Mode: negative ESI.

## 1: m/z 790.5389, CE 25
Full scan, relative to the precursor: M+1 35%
strong (>30%): 255.2327 [C16H31O2-] 283.2429 [C21H31-] 327.2328 [C22H31O2-] 790.5414 [precursor]
medium (5-30%): 168.0424 [C4H11NO4P-] 224.0690 [C7H15NO5P-] 229.1957 [C17H25-] 480.3094 [C23H47NO7P-]
weak (<5%): 303.2334 462.2997
Interpretation: Ion formula C45H77NO8P-; adduct and structure open. Class: Glycerophospholipids. (p = 1.00). It comes off at 8.4 min.

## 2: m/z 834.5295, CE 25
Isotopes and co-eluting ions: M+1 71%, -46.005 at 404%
strong (>30%): 255.2328 [C16H31O2-] 283.2649 [C18H35O2-] 327.2331 [C22H31O2-] 419.2580 [C28H35O3-] 747.4985 834.5281 [precursor]
medium (5-30%): 78.9579 152.9952 [C3H6O5P-] 229.1960 [C17H25-] 283.2392 303.2343 391.2269 [C26H31O3-] 437.2687 [C28H37O4-] 463.2254 [C25H36O6P-] 524.2973 762.5039
weak (<5%): 140.0114 [C2H7NO4P-] 226.9574 226.9825 281.2487 301.2273 452.2719
Interpretation: [M-H]- of PS 18:0_22:6, C46H78NO10P (rule-based lipid annotation). It comes off at 8.4 min.

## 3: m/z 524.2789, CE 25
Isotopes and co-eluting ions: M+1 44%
strong (>30%): 283.2427 [C21H31-] 327.2328 [C22H31O2-]
medium (5-30%): 196.0380 [C5H11NO5P-] 214.0478 [C5H13NO6P-] 229.1953 [C17H25-] 301.2133 524.2775 [precursor]
weak (<5%): 110.9383 144.8975 406.6654
Interpretation: Fragments are those of a lysophosphatidylethanolamine. Mass fits LPE 22:6, C27H44NO7P, as [M-H]-. It comes off at 8.4 min.

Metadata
Species: Mus musculus
Mass spectrometer: Thermo Q Exactive Plus Orbitrap
Material: liver
Genotype: wild type
Method: negative mode, reversed phase C18
Treatment: 24 h fasting, no NAC
Sample: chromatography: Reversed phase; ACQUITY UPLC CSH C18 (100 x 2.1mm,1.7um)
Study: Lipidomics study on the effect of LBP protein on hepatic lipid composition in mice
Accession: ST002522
